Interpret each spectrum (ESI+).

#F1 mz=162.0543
53.939 19
55.934 6
56.964 12
79.054 9 C6H7+
81.033 5 C5H5O+
89.038 12 C7H5+
89.960 8
91.054 14 C7H7+
103.038 5
104.024 6
105.069 14
106.064 19 C7H8N+
106.072 8
107.049 9 C7H7O+
116.049 27 C8H6N+
117.070 5
118.065 7 C8H8N+
120.030 6
120.055 5
122.035 5
127.018 38
134.059 33 C8H8NO+
134.095 5
135.066 7
138.124 5
144.044 57 C9H6NO+
144.080 5
147.104 10
148.025 6
162.054 100 C9H8NO2+ (precursor)
C9H8NO2+; most likely C9H7NO2 as [M+H]+. No structure assigned. tR 6.4 min.
Ranked candidates for C9H7NO2 [M+H]+: Jineol, Oc1cnc2c(O)cccc2c1: 10%; Quinoline-4,8-diol, Oc1ccnc2c(O)cccc12: 5%; quinoline-2,6-diol, Oc1ccc2nc(O)ccc2c1: 4%; 2,8-Quinolinediol, O=c1ccc2cccc(O)c2[nH]1: 4%; other: 77%

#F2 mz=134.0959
69.982 6
77.038 5 C6H5+
79.054 49 C6H7+
80.049 10 C5H6N+
87.993 10
95.048 11
105.033 45
106.003 13
106.064 100 C7H8N+
116.049 6
119.072 5
134.096 29 C9H12N+ (precursor)
The ion is C9H12N+. tR 6.4 min.

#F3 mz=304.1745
60.080 20 C3H10N+
69.069 16 C5H9+
73.064 6 C4H9O+
85.028 100 C4H5O2+
97.064 12 C6H9O+
115.074 12 C6H11O2+
125.059 56 C7H9O2+
143.069 29 C7H11O3+
144.101 5 C7H14NO2+
161.080 8 C7H13O4+
227.090 18 C11H15O5+
245.101 10 C11H17O6+
304.174 34 C14H26NO6+ (precursor)
acylcarnitine; CAR 7:1;O2; C14H25NO6; [M+H]+. tR 6.2 min.

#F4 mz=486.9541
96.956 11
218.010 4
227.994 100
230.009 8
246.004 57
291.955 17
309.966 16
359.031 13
Not annotated. tR 6.4 min.

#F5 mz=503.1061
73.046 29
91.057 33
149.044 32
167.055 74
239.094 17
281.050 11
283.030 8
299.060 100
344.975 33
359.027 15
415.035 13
No confident match or formula. tR 6.2 min.

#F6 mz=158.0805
55.018 6 C3H3O+
55.054 17 C4H7+
56.049 33 C3H6N+
56.965 12
57.070 11 C4H9+
58.065 9 C3H8N+
67.054 6 C5H7+
68.049 16 C4H6N+
69.034 6 C4H5O+
69.070 9 C5H9+
70.065 31 C4H8N+
71.049 10 C4H7O+
81.033 19 C5H5O+
82.065 10 C5H8N+
83.049 9 C5H7O+
84.044 13 C4H6NO+
84.081 16 C5H10N+
84.959 18
86.060 11 C4H8NO+
86.096 6 C5H12N+
98.060 46 C5H8NO+
100.075 11 C5H10NO+
102.055 17 C4H8NO2+
103.054 6
108.968 5
110.060 8 C6H8NO+
112.075 31 C6H10NO+
112.112 13
129.985 18
130.065 16
140.071 10 C7H10NO2+
143.072 17
144.000 10
158.081 100 C7H12NO3+ (precursor)
C7H12NO3+; most likely C7H11NO3 as [M+H]+. No structure assigned. tR 6.1 min.
Ranked candidates for C7H13NO4 [M+H-H2O]+: Calistegin B2, OC1C2CCC(O)(N2)C(O)C1O: 15%; other: 85%

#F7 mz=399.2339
57.069 3
60.055 7
70.064 27 C4H8N+
72.080 4 C4H10N+
82.045 3
84.044 7 C4H6NO+
86.096 30 C5H12N+
95.085 4
112.086 13 C5H10N3+
115.086 10 C5H11N2O+
116.070 28 C5H10NO2+
129.065 15 C5H9N2O2+
130.096 4 C5H12N3O+
140.931 3
158.091 61 C6H12N3O2+
161.028 9
164.952 4
175.118 36 C6H15N4O2+
197.127 52 C10H17N2O2+
225.122 4 C11H17N2O3+
382.206 5 C17H28N5O5+
399.234 100 C17H31N6O5+ (precursor)
Level 2: Pyroglutamylisoleucylarginine | C17H30N6O5 | [M+H]+ | CCC(C)C(NC(=O)C1CCC(=O)N1)C(=O)NC(CCCN=C(N)N)C(=O)O Stereochemistry is not determined. (Organic Polymers > Polypeptides). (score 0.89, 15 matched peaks). tR 6.2 min.

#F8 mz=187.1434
55.054 9 C4H7+
56.964 26
60.044 8 C2H6NO+
67.054 9 C5H7+
68.982 24
69.069 13 C5H9+
72.044 21 C3H6NO+
81.070 6 C6H9+
84.959 16
85.064 4 C5H9O+
86.096 100 C5H12N+
86.992 39
88.021 6
91.054 9 C7H7+
95.085 7 C7H11+
105.003 74
105.069 6 C8H9+
117.069 7
123.013 16
128.106 53 C7H14NO+
130.980 8
131.085 12
144.996 10
145.101 8
145.133 42 C7H17N2O+
159.050 6
169.016 6
176.937 5
187.146 7
C9H19N2O2+; most likely C9H18N2O2 as [M+H]+. No structure assigned. Likely class: Carboxylic acids and derivatives. tR 6.5 min.
Ranked candidates for C9H18N2O2 [M+H]+: N-(5-acetamidopentyl)acetamide, CC(=O)NCCCCCNC(C)=O: 30%; other: 70%

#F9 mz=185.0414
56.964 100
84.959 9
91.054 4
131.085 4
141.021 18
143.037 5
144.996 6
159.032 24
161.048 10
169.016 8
Not annotated. tR 6.5 min.

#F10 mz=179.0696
55.018 7 C3H3O+
55.054 12 C4H7+
55.934 10
56.965 9
57.070 22
67.019 5
67.054 18 C5H7+
72.073 5
79.053 24 C6H7+
81.069 29 C6H9+
91.054 23 C7H7+
93.069 12 C7H9+
94.041 33 C6H6O+•
95.048 24 C6H7O+
95.085 14 C7H11+
96.063 5
98.023 5
103.053 13 C8H7+
105.002 7
105.069 30 C8H9+
107.048 7 C7H7O+
109.064 98 C7H9O+
118.041 6
119.019 8
119.029 6
119.084 11
121.063 6 C8H9O+
123.080 7 C8H11O+
133.064 53 C9H9O+
133.101 9
137.059 100 C8H9O2+
161.094 7
164.040 6
167.055 7
169.034 11
171.011 6
The ion is C10H11O3+. tR 6.4 min.

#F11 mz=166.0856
87.993 4
101.949 16
103.054 19 C8H7+
106.003 7
108.043 8
119.960 6
120.019 6
120.080 100 C8H10N+
166.086 8 C9H12NO2+ (precursor)
Formula C9H11NO2, ion [M+H]+. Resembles Phenylalanine (c1ccccc1CC(N)C(=O)O) but not peak for peak; possibly an isomer. Compound class: Organic acids and derivatives > Carboxylic acids and derivatives. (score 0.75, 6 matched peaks). tR 6.3 min.

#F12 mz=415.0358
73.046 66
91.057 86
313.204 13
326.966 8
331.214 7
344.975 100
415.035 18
Not annotated. tR 6.4 min.

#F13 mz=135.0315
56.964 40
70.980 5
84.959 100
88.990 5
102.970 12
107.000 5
Unknown. tR 6.4 min.

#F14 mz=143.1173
55.017 7 C3H3O+
55.054 5 C4H7+
56.964 7
69.033 23 C4H5O+
70.065 16 C4H8N+
97.028 6
98.059 75 C5H8NO+
125.023 6
126.091 100 C7H12NO+
128.061 7
The ion is C7H15N2O+. tR 6.3 min.

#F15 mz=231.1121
84.959 20
147.013 4
157.076 4 C10H9N2+
185.106 100 C12H13N2+
189.060 4
231.112 74 C13H15N2O2+ (precursor)
C13H15N2O2+; most likely C13H14N2O2 as [M+H]+. No structure assigned. tR 6.5 min.
Ranked candidates for C13H14N2O2 [M+H]+: O=C(O)C1CCCN1c1c[nH]c2ccccc12 (in silico): 6%; 2-(4-phenylpyrazol-1-yl)butanoic acid, CCC(C(=O)O)n1cc(-c2ccccc2)cn1: 4%; 1-(1H-indol-2-yl)pyrrolidine-2-carboxylic acid, O=C(O)C1CCCN1c1cc2ccccc2[nH]1: 3%; other: 87%

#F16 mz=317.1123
57.070 6 C4H9+
81.069 7 C6H9+
82.028 7 C4H4NO+
84.044 55 C4H6NO+
85.028 6 C4H5O2+
93.069 5 C7H9+
95.085 6 C7H11+
102.054 23 C4H8NO2+
107.084 4 C8H11+
121.834 4
130.064 44 C9H8N+
140.186 5
144.080 100 C10H10N+
170.059 68 C11H8NO+
178.000 5
307.363 6
The ion is C16H17N2O5+. Likely class: Carboxylic acids and derivatives. tR 6.3 min.

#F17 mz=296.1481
56.965 5
60.081 10 C3H10N+
84.959 34
85.028 100 C4H5O2+
88.073 4
96.972 4
107.049 10 C7H7O+
267.927 12
296.149 5 C15H22NO5+ (precursor)
The ion is C15H22NO5+. tR 6.1 min.
Ranked candidates for C15H21NO5 [M+H]+: 4-hydroxyphenylacetoylcarnitine, C[N+](C)(C)CC(CC(=O)[O-])OC(=O)Cc1ccc(O)cc1: 14%; other: 86%

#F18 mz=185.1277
98.059 35 C5H8NO+
100.075 7 C5H10NO+
125.107 11 C7H13N2+
126.091 100 C7H12NO+
143.117 5 C7H15N2O+
The ion is C9H17N2O2+. Likely class: Pyrrolidines. tR 6.3 min.

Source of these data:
Species: Homo sapiens
Mass spectrometer: Orbitrap Fusion Lumos
Preparation in this study: Plasma protein precipitation with cold ethanol, reconstituted; Vanquish UPLC, Acquity HSS T3 C18 column, 350 uL/min, 45 C; Orbitrap Fusion Lumos, positive mode.
Run details: material: plasma (NIST SRM 1950); method: C18 HSS T3, positive mode; extract: cold ethanol protein precipitation
Data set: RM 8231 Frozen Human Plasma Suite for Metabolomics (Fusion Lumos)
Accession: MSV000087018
